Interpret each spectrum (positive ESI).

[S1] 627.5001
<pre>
(95.0837, 13),
(123.1182, 11),
(137.0593, 14) C8H9O2+,
(175.0762, 17) C11H11O2+,
(177.0551, 100) C10H9O3+,
(187.0757, 13) C12H11O2+,
(201.1096, 15),
(259.1613, 12),
(275.1982, 13),
(301.1785, 63) C19H25O3+,
(319.1873, 34),
(409.3755, 12),
(485.3601, 25) C31H49O4+,
(485.4352, 31) C33H57O2+,
(503.4459, 44) C33H59O3+,
(504.4500, 11),
(609.5006, 23),
(627.4983, 31) C40H67O5+ (precursor)
</pre>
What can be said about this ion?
The ion is C40H67O5+. (p = 0.95). Elutes at 1106 s.

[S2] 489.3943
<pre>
(79.0552, 5) C6H7+,
(83.0855, 9) C6H11+,
(85.0995, 5),
(89.0594, 8),
(97.1003, 20) C7H13+,
(105.0323, 28),
(111.1162, 18) C8H15+,
(123.0443, 100) C7H7O2+,
(125.1312, 11),
(139.1488, 17) C10H19+,
(153.1641, 11) C11H21+,
(195.2070, 10),
(279.3007, 9),
(401.3356, 26),
(402.3479, 5),
(455.3561, 5),
(465.3628, 5),
(471.3444, 9)
</pre>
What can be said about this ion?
The ion is C31H53O4+. (p = 0.91). Elutes at 1102 s.

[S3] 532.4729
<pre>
(109.1006, 10) C8H13+,
(133.1025, 4),
(173.1328, 4),
(175.1488, 11),
(185.1300, 4),
(187.1478, 5) C14H19+,
(199.1511, 4),
(215.1779, 5),
(227.1795, 4),
(229.1923, 7),
(269.2263, 100) C20H29+,
(270.2308, 14),
(287.2361, 87) C20H31O+,
(288.2380, 13),
(497.4358, 30) C34H57O2+ (loss of H2O + NH3),
(498.4400, 5),
(515.4458, 48) C34H59O3+ (loss of NH3),
(516.4481, 11)
</pre>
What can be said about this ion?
The ion is C34H62NO3+. (p = 0.95). Elutes at 1111 s.

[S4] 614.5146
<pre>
(95.0856, 8) C7H11+,
(107.0847, 6) C8H11+,
(109.1016, 8) C8H13+,
(123.1172, 10),
(137.1335, 19),
(149.1319, 9),
(171.0990, 13),
(189.1109, 22),
(191.1803, 9) C14H23+,
(205.1960, 6) C15H25+,
(217.1970, 6),
(219.2098, 10) C16H27+,
(231.2122, 6),
(259.2374, 18),
(271.2452, 7),
(409.3820, 100) C30H49+,
(410.3853, 26),
(425.3867, 6)
</pre>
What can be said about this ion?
Likely formula C39H64O4 ([M+NH4]+, ion C39H68NO4+). (p = 0.96). Elutes at 1106 s.

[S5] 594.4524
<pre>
(147.0438, 100) C9H7O2+,
(148.0477, 4),
(311.1266, 19) C19H19O4+,
(577.4234, 39) C38H57O4+ (loss of NH3),
(578.4276, 9)
</pre>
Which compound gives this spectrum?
Likely formula C38H56O4 ([M+NH4]+, ion C38H60NO4+). Class: Prenol lipids. (p = 0.96). Elutes at 1095 s.
Chance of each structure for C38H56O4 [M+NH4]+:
  Cc1c(C)c2c(c(C)c1OC(=O)C=Cc1ccc(O)cc1)CCC(C)(CCCC(C)CCCC(C)CCCC(C)C)O2 (in silico): 0.16
  something else: 0.84

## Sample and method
Source given for the study: eudicotyledons
Acquired on: Maxis II q-TOF
Preparation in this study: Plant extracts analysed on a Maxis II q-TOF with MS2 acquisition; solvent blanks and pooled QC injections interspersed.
Title: Various plant parts
